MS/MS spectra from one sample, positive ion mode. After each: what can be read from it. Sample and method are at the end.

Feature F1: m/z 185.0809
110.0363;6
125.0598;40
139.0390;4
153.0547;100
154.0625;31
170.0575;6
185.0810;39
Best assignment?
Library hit: 3,4,5-Trimethoxyphenol; C9H12O4; [M+H]+; COc1c(OC)cc(O)cc1OC. Stereochemistry is not determined. It comes off at 2.0 min.
Annotated peaks: 185.0810 C9H13O4+ precursor; 154.0625 C8H10O3+•; 153.0547 C8H9O3+ (loss of CH4O); 139.0390 C7H7O3+ (loss of C2H6O); 125.0598 C7H9O2+ (loss of C2H4O2)

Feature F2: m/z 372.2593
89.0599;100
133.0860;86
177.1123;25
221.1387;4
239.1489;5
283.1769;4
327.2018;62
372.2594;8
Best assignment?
C16H38NO8+; most likely C16H34O8 as [M+NH4]+. No structure assigned. Class: Organooxygen compounds. Confidence 0.96. It comes off at 2.1 min.
Annotated peaks: 372.2594 C16H38NO8+ precursor; 327.2018 C14H31O8+ (loss of C2H7N); 239.1489 C10H23O6+; 177.1123 C8H17O4+; 133.0860 C6H13O3+; 89.0599 C4H9O2+
Candidates for C16H34O8 [M+NH4]+, with the chance of each: CCOCCOCCOCCOCCOCCOCCOCCO (0.20); not listed (0.80)

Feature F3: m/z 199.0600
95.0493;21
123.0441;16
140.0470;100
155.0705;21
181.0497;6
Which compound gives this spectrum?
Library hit: Syringic acid; C9H10O5; [M+H]+; COc1cc(C(=O)O)cc(OC)c1O. It comes off at 2.1 min.
Annotated peaks: 181.0497 C9H9O4+ (loss of H2O); 155.0705 C8H11O3+ (loss of CO2); 140.0470 C7H8O3+•; 123.0441 C7H7O2+ (loss of C2H4O3); 95.0493 C6H7O+

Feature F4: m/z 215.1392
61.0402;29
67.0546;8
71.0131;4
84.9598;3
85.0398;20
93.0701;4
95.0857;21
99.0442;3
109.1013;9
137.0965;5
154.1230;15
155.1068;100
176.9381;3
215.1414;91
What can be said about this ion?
Unknown. It comes off at 2.1 min.

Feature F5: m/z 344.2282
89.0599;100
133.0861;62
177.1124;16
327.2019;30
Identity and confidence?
[M+NH4]+ of C14H30O8: heptaethylene glycol, OCCOCCOCCOCCOCCOCCOCCO. Confidence 0.96. It comes off at 2.1 min.
Annotated peaks: 327.2019 C14H31O8+ (loss of NH3); 177.1124 C8H17O4+ (piece *CCOCCOCCOCCO); 133.0861 C6H13O3+ (piece *CCOCCOCCO); 89.0599 C4H9O2+ (piece *CCOCCO)
Candidates for C14H30O8 [M+NH4]+, with the chance of each: heptaethylene glycol, OCCOCCOCCOCCOCCOCCOCCO (0.96); not listed (0.04)

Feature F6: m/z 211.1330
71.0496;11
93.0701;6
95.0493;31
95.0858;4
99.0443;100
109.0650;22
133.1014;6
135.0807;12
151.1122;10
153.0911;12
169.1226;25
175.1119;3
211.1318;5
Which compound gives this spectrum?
Ion formula C12H19O3+; adduct and structure open. Confidence 1.00. It comes off at 2.1 min.
Annotated peaks: 211.1318 C12H19O3+ precursor; 169.1226 C10H17O2+ (loss of C2H2O); 153.0911 C9H13O2+ (loss of C3H6O); 151.1122 C10H15O+ (loss of C2H4O2); 135.0807 C9H11O+ (loss of C3H8O2); 133.1014 C10H13+ (loss of C2H6O3); 109.0650 C7H9O+; 99.0443 C5H7O2+; 95.0493 C6H7O+; 93.0701 C7H9+; 71.0496 C4H7O+

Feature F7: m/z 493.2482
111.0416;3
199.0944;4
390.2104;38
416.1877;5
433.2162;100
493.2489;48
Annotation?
Not annotated. It comes off at 2.1 min.

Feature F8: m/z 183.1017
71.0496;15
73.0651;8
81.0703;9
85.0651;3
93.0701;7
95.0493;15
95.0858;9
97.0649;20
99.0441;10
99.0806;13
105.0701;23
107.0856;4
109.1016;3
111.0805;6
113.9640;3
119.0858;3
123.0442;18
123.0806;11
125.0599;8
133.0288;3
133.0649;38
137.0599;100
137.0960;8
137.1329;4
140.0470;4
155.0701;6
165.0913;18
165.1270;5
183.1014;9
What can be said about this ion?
Ion formula C10H15O3+; adduct and structure open. Confidence 1.00. It comes off at 2.1 min.
Annotated peaks: 183.1014 C10H15O3+ precursor; 165.0913 C10H13O2+ (loss of H2O); 155.0701 C8H11O3+ (loss of C2H4); 137.0960 C9H13O+ (loss of CH2O2); 137.0599 C8H9O2+ (loss of C2H6O); 133.0649 C9H9O+ (loss of CH6O2); 125.0599 C7H9O2+ (loss of C3H6O); 123.0806 C8H11O+ (loss of C2H4O2); 123.0442 C7H7O2+ (loss of C3H8O); 111.0805 C7H11O+ (loss of C3H4O2); 105.0701 C8H9+ (loss of C2H6O3); 99.0806 C6H11O+ (loss of C4H4O2); 99.0441 C5H7O2+ (loss of C5H8O); 97.0649 C6H9O+ (loss of C4H6O2); 95.0858 C7H11+ (loss of C3H4O3); 95.0493 C6H7O+ (loss of C4H8O2); 93.0701 C7H9+ (loss of C3H6O3); 81.0703 C6H9+; 73.0651 C4H9O+; 71.0496 C4H7O+

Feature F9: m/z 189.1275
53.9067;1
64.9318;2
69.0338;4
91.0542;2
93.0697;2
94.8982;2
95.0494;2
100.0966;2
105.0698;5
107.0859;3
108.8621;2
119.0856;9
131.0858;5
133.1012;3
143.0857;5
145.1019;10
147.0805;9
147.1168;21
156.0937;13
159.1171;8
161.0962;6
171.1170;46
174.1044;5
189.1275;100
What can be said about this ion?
Ion formula C13H17O+; adduct and structure open. Confidence 1.00. It comes off at 2.2 min.
Annotated peaks: 189.1275 C13H17O+ precursor; 171.1170 C13H15+ (loss of H2O); 161.0962 C11H13O+ (loss of C2H4); 159.1171 C12H15+ (loss of CH2O); 156.0937 C12H12+•; 147.1168 C11H15+ (loss of C2H2O); 147.0805 C10H11O+ (loss of C3H6); 145.1019 C11H13+ (loss of C2H4O); 143.0857 C11H11+ (loss of C2H6O); 133.1012 C10H13+ (loss of C3H4O); 131.0858 C10H11+ (loss of C3H6O); 119.0856 C9H11+ (loss of C4H6O); 107.0859 C8H11+ (loss of C5H6O); 105.0698 C8H9+ (loss of C5H8O); 93.0697 C7H9+ (loss of C6H8O); 69.0338 C4H5O+

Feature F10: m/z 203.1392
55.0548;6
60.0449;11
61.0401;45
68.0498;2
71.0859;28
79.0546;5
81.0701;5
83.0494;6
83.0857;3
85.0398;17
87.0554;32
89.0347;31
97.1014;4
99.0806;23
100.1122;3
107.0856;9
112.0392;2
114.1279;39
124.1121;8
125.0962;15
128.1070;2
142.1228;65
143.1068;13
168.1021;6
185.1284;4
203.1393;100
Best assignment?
Ion formula C9H19N2O3+; adduct and structure open. Confidence 1.00. It comes off at 2.2 min.
Annotated peaks: 203.1393 C9H19N2O3+ precursor; 185.1284 C9H17N2O2+ (loss of H2O); 168.1021 C9H14NO2+ (loss of H2O + NH3); 143.1068 C8H15O2+ (loss of CH4N2O); 142.1228 C8H16NO+ (loss of CH3NO2); 125.0962 C8H13O+ (loss of CH6N2O2); 124.1121 C8H14N+ (loss of CH5NO3); 114.1279 C7H16N+ (loss of C2H3NO3); 107.0856 C8H11+ (loss of CH8N2O3); 99.0806 C6H11O+; 97.1014 C7H13+; 89.0347 C2H5N2O2+; 87.0554 C3H7N2O+; 85.0398 C3H5N2O+; 83.0494 C5H7O+; 81.0701 C6H9+; 79.0546 C6H7+; 71.0859 C5H11+; 60.0449 C2H6NO+; 55.0548 C4H7+

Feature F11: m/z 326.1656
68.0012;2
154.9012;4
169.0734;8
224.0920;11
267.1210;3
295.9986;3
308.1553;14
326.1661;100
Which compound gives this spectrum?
Unknown. It comes off at 2.2 min.

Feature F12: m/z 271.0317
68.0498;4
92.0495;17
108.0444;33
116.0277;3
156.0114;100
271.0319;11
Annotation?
Neutral formula C9H10N4O2S2 ([M+H]+); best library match sulfamethizole, SMILES Cc1nnc(NS(=O)(=O)c2ccc(N)cc2)s1. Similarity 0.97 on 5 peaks. It comes off at 2.2 min.
Annotated peaks: 271.0319 C9H11N4O2S2+ precursor; 156.0114 C6H6NO2S+ (piece *S(=O)(=O)c1ccc(N)cc1); 116.0277 C3H6N3S+; 108.0444 C6H6NO+; 92.0495 C6H6N+ (piece *c1ccc(N)cc1)

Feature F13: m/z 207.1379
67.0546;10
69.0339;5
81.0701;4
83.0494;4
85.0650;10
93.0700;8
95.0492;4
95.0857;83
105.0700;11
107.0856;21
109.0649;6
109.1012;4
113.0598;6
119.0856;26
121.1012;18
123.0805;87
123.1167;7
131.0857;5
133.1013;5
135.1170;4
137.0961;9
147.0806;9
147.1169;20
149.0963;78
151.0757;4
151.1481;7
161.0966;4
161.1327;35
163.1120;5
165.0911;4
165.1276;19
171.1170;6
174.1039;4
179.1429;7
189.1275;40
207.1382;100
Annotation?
Ion formula C13H19O2+; adduct and structure open. Confidence 1.00. It comes off at 2.2 min.
Annotated peaks: 207.1382 C13H19O2+ precursor; 189.1275 C13H17O+ (loss of H2O); 179.1429 C12H19O+ (loss of CO); 171.1170 C13H15+ (loss of 2 H2O); 165.1276 C11H17O+ (loss of C2H2O); 165.0911 C10H13O2+ (loss of C3H6); 163.1120 C11H15O+ (loss of C2H4O); 161.1327 C12H17+ (loss of CH2O2); 161.0966 C11H13O+ (loss of C2H6O); 151.1481 C11H19+ (loss of C2O2); 151.0757 C9H11O2+ (loss of C4H8); 149.0963 C10H13O+ (loss of C3H6O); 147.1169 C11H15+ (loss of C2H4O2); 147.0806 C10H11O+ (loss of C3H8O); 137.0961 C9H13O+ (loss of C4H6O); 135.1170 C10H15+ (loss of C3H4O2); 133.1013 C10H13+ (loss of C3H6O2); 131.0857 C10H11+ (loss of C3H8O2); 123.1167 C9H15+ (loss of C4H4O2); 123.0805 C8H11O+ (loss of C5H8O); 121.1012 C9H13+ (loss of C4H6O2); 119.0856 C9H11+ (loss of C4H8O2); 113.0598 C6H9O2+ (loss of C7H10); 109.1012 C8H13+ (loss of C5H6O2); 109.0649 C7H9O+ (loss of C6H10O); 107.0856 C8H11+; 105.0700 C8H9+; 95.0857 C7H11+; 95.0492 C6H7O+; 93.0700 C7H9+; 85.0650 C5H9O+; 83.0494 C5H7O+; 81.0701 C6H9+; 69.0339 C4H5O+; 67.0546 C5H7+

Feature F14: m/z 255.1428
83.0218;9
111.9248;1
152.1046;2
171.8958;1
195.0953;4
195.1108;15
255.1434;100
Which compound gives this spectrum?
Unassigned. It comes off at 2.3 min.

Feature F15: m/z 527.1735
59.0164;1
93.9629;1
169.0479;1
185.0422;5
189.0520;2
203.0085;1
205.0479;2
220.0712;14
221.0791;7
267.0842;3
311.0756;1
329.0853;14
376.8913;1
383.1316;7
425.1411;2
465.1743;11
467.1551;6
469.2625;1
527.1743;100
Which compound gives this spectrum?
C22H32NaO13+; most likely C22H32O13 as [M+Na]+. No structure assigned. Confidence 0.98. It comes off at 2.3 min.
Annotated peaks: 527.1743 C22H32NaO13+ precursor; 467.1551 C22H27O11+ (loss of H5NaO2); 465.1743 C21H30NaO10+ (loss of CH2O3); 425.1411 C18H26NaO10+; 383.1316 C16H24NaO9+; 329.0853 C12H18NaO9+; 311.0756 C14H15O8+; 267.0842 C11H16NaO6+; 221.0791 C10H14NaO4+; 220.0712 C10H13NaO4+•; 205.0479 C9H10NaO4+; 189.0520 C9H10NaO3+; 185.0422 C6H10NaO5+; 169.0479 C6H10NaO4+
Candidates for C22H32O13 [M+Na]+, with the chance of each: COc1cc(CCO)cc(OC)c1OC1OC(COC(=O)CC(C)(O)CC(=O)O)C(O)C(O)C1O (in silico) (0.10); COc1cc(CC(O)CO)ccc1OC1OC(COC(=O)CC(C)(O)CC(=O)O)C(O)C(O)C1O (in silico) (0.04); not listed (0.86)

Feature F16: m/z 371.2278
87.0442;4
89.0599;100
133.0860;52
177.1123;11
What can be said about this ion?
Ion formula C16H35O9+; adduct and structure open. Confidence 0.99. It comes off at 2.3 min.
Annotated peaks: 177.1123 C8H17O4+; 133.0860 C6H13O3+; 89.0599 C4H9O2+

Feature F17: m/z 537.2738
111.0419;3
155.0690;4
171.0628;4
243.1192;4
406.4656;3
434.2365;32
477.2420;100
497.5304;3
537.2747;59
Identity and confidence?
No annotation. It comes off at 2.3 min.

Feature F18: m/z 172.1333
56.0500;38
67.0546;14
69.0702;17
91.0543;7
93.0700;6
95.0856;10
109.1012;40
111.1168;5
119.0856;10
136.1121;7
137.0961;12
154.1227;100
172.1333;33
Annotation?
Ion formula C9H18NO2+; adduct and structure open. Confidence 1.00. It comes off at 2.4 min.
Annotated peaks: 172.1333 C9H18NO2+ precursor; 154.1227 C9H16NO+ (loss of H2O); 137.0961 C9H13O+ (loss of H2O + NH3); 136.1121 C9H14N+ (loss of 2 H2O); 119.0856 C9H11+ (loss of 2 H2O + NH3); 111.1168 C8H15+ (loss of CH3NO2); 109.1012 C8H13+ (loss of CH5NO2); 95.0856 C7H11+ (loss of C2H7NO2); 93.0700 C7H9+ (loss of C2H9NO2); 91.0543 C7H7+ (loss of C2H11NO2); 69.0702 C5H9+; 67.0546 C5H7+; 56.0500 C3H6N+

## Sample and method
Source: Homo sapiens
MS platform: Q Exactive
Clinical group: Staphylococcus aureus device infection
Treatment: bacteriophage therapy with antibiotics
Time: day 18
Method: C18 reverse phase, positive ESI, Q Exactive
Extract: methanol-water (4:1)
Material: saliva swab
Study: Bacteriophage
Accession: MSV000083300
